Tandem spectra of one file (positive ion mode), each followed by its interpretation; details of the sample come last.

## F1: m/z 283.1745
43.018 ... 7 <C2H3O+>
45.034 ... 100 <C2H5O+>
83.085 ... 6 <C6H11+>
89.060 ... 60 <C4H9O2+>
109.101 ... 5 <C8H13+>
121.103 ... 5
133.086 ... 10 <C6H13O3+>
135.117 ... 3
169.102 ... 4
177.088 ... 7
185.083 ... 6
219.106 ... 3
255.245 ... 3
283.173 ... 4 <C12H27O7+ precursor>
Which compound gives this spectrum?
[M+H]+ of C12H26O7: Hexaethylene glycol, OCCOCCOCCOCCOCCOCCO, or an isomer much like it. Class: Organooxygen compounds. It comes off at 2.6 min.
Ranked candidates for C12H26O7 [M+H]+: Hexaethylene glycol, OCCOCCOCCOCCOCCOCCO, p=0.47 | something else, p=0.53

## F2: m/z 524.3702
43.018 ... 6 <C2H3O+>
55.055 ... 4
97.064 ... 3
104.106 ... 13 <C5H14NO+>
113.060 ... 2
124.998 ... 3
184.074 ... 100 <C5H15NO4P+>
185.076 ... 3
225.220 ... 2
313.310 ... 3
506.357 ... 3
524.370 ... 19 <C26H55NO7P+ precursor>
What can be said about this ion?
LPC 18:0, C26H54NO7P, [M+H]+; lysophosphatidylcholine by its class-specific fragments. It comes off at 2.7 min.

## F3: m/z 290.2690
56.050 ... 20 <C3H6N+>
57.070 ... 9 <C4H9+>
58.066 ... 30
74.060 ... 16 <C3H8NO+>
88.075 ... 10 <C4H10NO+>
109.064 ... 5 <C7H9O+>
122.081 ... 20 <C4H12NO3+>
123.083 ... 8
146.059 ... 9
161.095 ... 7
185.117 ... 8
232.106 ... 9
242.247 ... 31 <C15H32NO+ (loss of CH4O2)>
290.269 ... 100 <C16H36NO3+ precursor>
Annotation?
The ion is C16H36NO3+. It comes off at 2.7 min.
Ranked candidates for C16H32O3 [M+NH4]+: 16-hydroxypalmitic acid, O=C(O)CCCCCCCCCCCCCCCO, p=0.22 | hydroxyhexadecanoate, CCCCCCCCCCCCCCC(O)C(=O)O, p=0.04 | something else, p=0.74

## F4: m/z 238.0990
45.033 ... 81 <C2H5O+>
69.070 ... 14 <C5H9+>
82.072 ... 13
83.083 ... 24
103.054 ... 12 <C8H7+>
111.080 ... 14 <C7H11O+>
131.072 ... 65 <C9H9N+•>
139.030 ... 56
166.040 ... 36
166.086 ... 24
167.049 ... 66 <C9H10ClN+•>
168.053 ... 19
193.990 ... 13
238.100 ... 100 <C13H17ClNO+ precursor>
Identity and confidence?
The ion is C13H17ClNO+. It comes off at 2.8 min.
Ranked candidates for C13H18ClNO2 [M+H-H2O]+: hydroxybupropion, CC(NC(C)(C)CO)C(=O)c1cccc(Cl)c1, p=0.30 | Radafaxine, CC1NC(C)(C)COC1(O)c1cccc(Cl)c1, p=0.25 | CC(NC(C)(C)CO)C(=O)c1ccc(Cl)cc1 (in silico), p=0.03 | something else, p=0.42

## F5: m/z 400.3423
45.034 ... 3
45.044 ... 3
57.070 ... 3
60.081 ... 23 <C3H10N+>
71.085 ... 5 <C5H11+>
85.028 ... 98 <C4H5O2+>
89.060 ... 3
109.101 ... 3
137.133 ... 5 <C10H17+>
144.102 ... 4 <C7H14NO2+>
239.237 ... 13 <C16H31O+>
341.270 ... 13 <C20H37O4+ (loss of C3H9N)>
342.273 ... 2
400.342 ... 100 <C23H46NO4+ precursor>
What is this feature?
The ion is C23H46NO4+. Class: Fatty Acyls. It comes off at 2.9 min.

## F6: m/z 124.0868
41.039 ... 3 <C3H5+ (loss of C3H5N3)>
42.034 ... 53 <C2H4N+ (loss of C4H6N2)>
43.018 ... 2
43.030 ... 4
45.023 ... 2
59.059 ... 2
66.034 ... 5 <C4H4N+ (loss of C2H6N2)>
69.034 ... 2
79.054 ... 2
80.058 ... 4
81.056 ... 2
83.060 ... 48 <C4H7N2+ (loss of C2H3N)>
107.060 ... 8 <C6H7N2+ (loss of NH3)>
124.087 ... 100 <C6H10N3+ precursor>
Best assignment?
The ion is C6H10N3+. It comes off at 3.0 min.

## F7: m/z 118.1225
42.034 ... 3
44.050 ... 100 <C2H6N+ (loss of C4H10O)>
45.034 ... 48 <C2H5O+ (loss of C4H11N)>
46.066 ... 11 <C2H8N+ (loss of C4H8O)>
58.066 ... 37 <C3H8N+ (loss of C3H8O)>
59.073 ... 36
72.081 ... 83 <C4H10N+ (loss of C2H6O)>
74.097 ... 32 <C4H12N+ (loss of C2H4O)>
100.113 ... 40 <C6H14N+ (loss of H2O)>
118.122 ... 22 <C6H16NO+ precursor>
What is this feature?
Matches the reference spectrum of N,N-Diethylethanolamine. Formula C6H15NO, ion [M+H]+, structure CCN(CC)CCO. Class: Organic nitrogen compounds > Organonitrogen compounds. It comes off at 3.1 min.

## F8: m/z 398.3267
45.034 ... 3
45.045 ... 17
60.081 ... 23 <C3H10N+>
61.085 ... 3
81.070 ... 3
85.028 ... 100 <C4H5O2+>
97.063 ... 4
101.059 ... 4 <C5H9O2+>
123.116 ... 4
144.103 ... 4
177.163 ... 3
253.079 ... 3
339.251 ... 4
398.325 ... 89 <C23H44NO4+ precursor>
Identity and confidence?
CAR 16:1, C23H43NO4, [M+H]+; acylcarnitine by its class-specific fragments. It comes off at 3.1 min.

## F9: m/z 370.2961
45.044 ... 5
59.061 ... 8
60.082 ... 16 <C3H10N+>
81.070 ... 10 <C6H9+>
85.028 ... 98 <C4H5O2+>
86.033 ... 8
101.059 ... 6 <C5H9O2+>
107.086 ... 5 <C8H11+>
109.101 ... 15 <C8H13+>
121.102 ... 11
133.087 ... 5
209.191 ... 9 <C14H25O+>
311.222 ... 21 <C18H31O4+ (loss of C3H9N)>
370.295 ... 100 <C21H40NO4+ precursor>
What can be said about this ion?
Level 3: CAR 14:1 | C21H39NO4 | [M+H]+. It comes off at 3.1 min.

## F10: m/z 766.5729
124.999 ... 3
184.073 ... 100 <C5H15NO4P+>
185.077 ... 3
766.574 ... 99 <C44H81NO7P+ precursor>
Which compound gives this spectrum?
ether phosphatidylcholine; PC O-36:5; C44H80NO7P; [M+H]+. It comes off at 3.3 min.

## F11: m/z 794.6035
86.097 ... 2
184.073 ... 95 <C5H15NO4P+>
185.076 ... 4
794.605 ... 100 <C46H85NO7P+ precursor>
Identity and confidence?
[M+H]+ of PC O-38:5, C46H84NO7P (rule-based lipid annotation). It comes off at 3.3 min.

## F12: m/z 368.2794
60.081 ... 20 <C3H10N+>
69.070 ... 11 <C5H9+>
81.071 ... 4 <C6H9+>
83.086 ... 6 <C6H11+>
85.028 ... 100 <C4H5O2+>
95.085 ... 3
97.101 ... 7 <C7H13+>
109.101 ... 9 <C8H13+>
123.115 ... 5
133.101 ... 5 <C10H13+>
139.112 ... 4
189.162 ... 4
207.175 ... 5 <C14H23O+>
368.280 ... 45 <C21H38NO4+ precursor>
Which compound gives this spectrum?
acylcarnitine; CAR 14:2; C21H37NO4; [M+H]+. It comes off at 3.4 min.

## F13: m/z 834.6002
86.096 ... 2
184.073 ... 84 <C5H15NO4P+>
185.076 ... 3
834.600 ... 100 <C48H85NO8P+ precursor>
Best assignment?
Lipid PC 40:6 (C48H84NO8P, [M+H]+); chains and positions are not fixed. It comes off at 3.4 min.

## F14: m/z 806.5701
86.096 ... 2
184.073 ... 90 <C5H15NO4P+>
806.569 ... 100 <C46H81NO8P+ precursor>
Annotation?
Lipid PC 38:6 (C46H80NO8P, [M+H]+); chains and positions are not fixed. It comes off at 3.5 min.

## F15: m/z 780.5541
184.073 ... 100 <C5H15NO4P+>
185.077 ... 2
780.554 ... 89 <C44H79NO8P+ precursor>
Annotation?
C44H79NO8P+; most likely C44H78NO8P as [M+H]+. No structure assigned. Class: Glycerophospholipids. It comes off at 3.7 min.

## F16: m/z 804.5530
71.072 ... 2
71.084 ... 2
86.097 ... 5 <C5H12N+>
184.073 ... 80 <C5H15NO4P+>
185.074 ... 2
385.271 ... 2
621.485 ... 2
745.472 ... 6
804.550 ... 100 <C46H79NO8P+ precursor>
Which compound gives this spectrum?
Lipid: PC 38:7 (C46H78NO8P, [M+H]+). It comes off at 3.7 min.

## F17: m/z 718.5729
104.104 ... 3
124.999 ... 4
184.073 ... 100 <C5H15NO4P+>
718.573 ... 62 <C40H81NO7P+ precursor>
Which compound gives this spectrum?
[M+H]+ of PC O-32:1, C40H80NO7P (rule-based lipid annotation). It comes off at 3.9 min.

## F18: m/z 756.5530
184.073 ... 100 <C5H15NO4P+>
185.077 ... 2
756.553 ... 76 <C42H79NO8P+ precursor>
What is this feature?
C42H79NO8P+; most likely C42H78NO8P as [M+H]+. No structure assigned. Class: Glycerophospholipids. It comes off at 3.9 min.

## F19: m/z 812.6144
184.073 ... 93 <C5H15NO4P+>
185.077 ... 8
794.602 ... 3
812.616 ... 100 <C46H87NO8P+ precursor>
What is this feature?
Level 3: PC 38:3 | C46H86NO8P | [M+H]+. It comes off at 4.0 min.

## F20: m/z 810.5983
184.073 ... 100 <C5H15NO4P+>
185.078 ... 5
792.585 ... 9
810.601 ... 74 <C46H85NO8P+ precursor>
What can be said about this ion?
Fragments are those of a phosphatidylcholine. Mass fits PC 38:4, C46H84NO8P, as [M+H]+. It comes off at 4.3 min.

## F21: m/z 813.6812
184.073 ... 100 <C5H15NO4P+>
185.073 ... 2
796.562 ... 3
813.685 ... 41 <C47H94N2O6P+ precursor>
Best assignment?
Lipid SM 42:2;O2 (C47H93N2O6P, [M+H]+); chains and positions are not fixed. It comes off at 4.5 min.

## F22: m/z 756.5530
184.073 ... 100 <C5H15NO4P+>
185.077 ... 3
370.168 ... 4
756.553 ... 81 <C42H79NO8P+ precursor>
What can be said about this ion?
Lipid: PC 34:3 (C42H78NO8P, [M+H]+). It comes off at 4.5 min.

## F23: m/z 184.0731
43.056 ... 5
45.033 ... 12 <C2H5O+>
58.066 ... 12 <C3H8N+>
60.081 ... 56 <C3H10N+>
71.073 ... 14
82.065 ... 14 <C5H8N+>
86.097 ... 67
98.984 ... 83 <H4O4P+ (loss of C5H11N)>
102.087 ... 9
104.107 ... 20 <C5H14NO+ (loss of HPO3)>
124.999 ... 100 <C2H6O4P+ (loss of C3H9N)>
166.064 ... 26 <C5H13NO3P+ (loss of H2O)>
184.073 ... 20 <C5H15NO4P+ precursor>
Which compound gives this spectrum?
The ion is C5H15NO4P+. It comes off at 4.8 min.

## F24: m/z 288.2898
43.018 ... 5 <C2H3O+>
43.054 ... 11 <C3H7+>
44.050 ... 10 <C2H6N+>
45.035 ... 8
57.070 ... 6 <C4H9+>
70.064 ... 7
85.027 ... 9
85.101 ... 8 <C6H13+>
106.086 ... 31 <C4H12NO2+>
155.109 ... 5
165.164 ... 9
231.052 ... 9
270.271 ... 7
288.288 ... 100 <C17H38NO2+ precursor>
What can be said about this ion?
The ion is C17H38NO2+. It comes off at 4.8 min.
Ranked candidates for C17H34O2 [M+NH4]+: Methyl hexadecanoate, CCCCCCCCCCCCCCCC(=O)OC, p=0.26 | FA 17:0, CCCCCCCCCCCCCCCCC(=O)O, p=0.06 | something else, p=0.68

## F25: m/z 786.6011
184.073 ... 100 <C5H15NO4P+>
185.075 ... 10
536.712 ... 3
786.600 ... 53 <C44H85NO8P+ precursor>
Best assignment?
Lipid: PC 36:2 (C44H84NO8P, [M+H]+). It comes off at 5.0 min.

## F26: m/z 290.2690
43.054 ... 6 <C3H7+>
44.049 ... 11 <C2H6N+>
58.065 ... 12 <C3H8N+>
74.061 ... 21
85.101 ... 12 <C6H13+>
86.059 ... 9 <C4H8NO+>
104.069 ... 16
118.086 ... 9 <C5H12NO2+>
122.080 ... 8 <C4H12NO3+>
175.110 ... 8
216.980 ... 6
242.247 ... 63 <C15H32NO+ (loss of CH4O2)>
272.259 ... 12 <C16H34NO2+ (loss of H2O)>
290.270 ... 100 <C16H36NO3+ precursor>
What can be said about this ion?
The ion is C16H36NO3+. It comes off at 5.1 min.

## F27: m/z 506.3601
45.045 ... 2
56.050 ... 1
60.081 ... 1 <C3H10N+>
86.096 ... 8 <C5H12N+>
87.099 ... 1
98.984 ... 1
104.107 ... 30 <C5H14NO+>
123.117 ... 1
125.000 ... 7 <C2H6O4P+>
166.060 ... 1
181.027 ... 4
184.073 ... 7 <C5H15NO4P+>
240.100 ... 10 <C8H19NO5P+>
506.360 ... 100 <C26H53NO6P+ precursor>
Best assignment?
Lipid LPC O-18:2 (C26H52NO6P, [M+H]+); chains and positions are not fixed. It comes off at 5.6 min.

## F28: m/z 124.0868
42.034 ... 45 <C2H4N+ (loss of C4H6N2)>
66.034 ... 9 <C4H4N+ (loss of C2H6N2)>
80.051 ... 9
83.061 ... 71 <C4H7N2+ (loss of C2H3N)>
107.060 ... 2
124.087 ... 100 <C6H10N3+ precursor>
Which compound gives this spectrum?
The ion is C6H10N3+. It comes off at 5.6 min.

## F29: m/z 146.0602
91.054 ... 42 <C7H7+ (loss of C2HNO)>
117.056 ... 16 <C8H7N+•>
118.065 ... 100 <C8H8N+ (loss of CO)>
146.059 ... 5 <C9H8NO+ precursor>
What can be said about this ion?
The ion is C9H8NO+. It comes off at 5.7 min.

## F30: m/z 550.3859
86.096 ... 3
104.107 ... 69 <C5H14NO+>
105.110 ... 3
125.000 ... 3
184.073 ... 72 <C5H15NO4P+>
185.077 ... 1
266.096 ... 2
284.107 ... 2
532.377 ... 10 <C28H55NO6P+ (loss of H2O)>
533.376 ... 3
550.387 ... 100 <C28H57NO7P+ precursor>
What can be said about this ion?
lysophosphatidylcholine; LPC 20:1; C28H56NO7P; [M+H]+. It comes off at 5.8 min.

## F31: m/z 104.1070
44.050 ... 9 <C2H6N+ (loss of C3H8O)>
45.034 ... 40 <C2H5O+ (loss of C3H9N)>
45.058 ... 10
58.065 ... 35 <C3H8N+ dimethyliminium>
59.073 ... 6
60.081 ... 100 <C3H10N+ protonated trimethylamine>
88.074 ... 3
104.107 ... 37 <C5H14NO+ precursor>
What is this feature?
Putatively Choline (C5H14NO, [M]+): C[N+](C)(C)CCO. It comes off at 6.0 min.

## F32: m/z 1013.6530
104.107 ... 14 <C5H14NO+>
313.276 ... 1
459.246 ... 2
494.323 ... 5
496.342 ... 5
511.351 ... 1
517.307 ... 1
518.322 ... 25
519.323 ... 5
520.335 ... 3
599.426 ... 1
890.587 ... 1
1011.634 ... 1
1013.654 ... 100 <C48H100N2NaO14P2+ precursor>
Best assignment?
The ion is C48H100N2NaO14P2+. It comes off at 6.1 min.

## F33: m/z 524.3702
45.045 ... 6
59.060 ... 14
86.097 ... 10 <C5H12N+>
104.107 ... 87 <C5H14NO+>
153.086 ... 3
163.008 ... 3
184.073 ... 88 <C5H15NO4P+>
185.079 ... 3
229.068 ... 4
258.111 ... 5 <C8H21NO6P+>
286.097 ... 3
447.281 ... 5
506.361 ... 12 <C26H53NO6P+ (loss of H2O)>
524.370 ... 100 <C26H55NO7P+ precursor>
Identity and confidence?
Fragments are those of a lysophosphatidylcholine. Mass fits LPC 18:0, C26H54NO7P, as [M+H]+. It comes off at 6.1 min.

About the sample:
Source: Homo sapiens
Acquired on: 6545 Q-TOF LC/MS
Study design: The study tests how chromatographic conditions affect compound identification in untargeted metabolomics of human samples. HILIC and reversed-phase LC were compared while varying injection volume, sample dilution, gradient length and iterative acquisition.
Dose: 2 uL injection
Study: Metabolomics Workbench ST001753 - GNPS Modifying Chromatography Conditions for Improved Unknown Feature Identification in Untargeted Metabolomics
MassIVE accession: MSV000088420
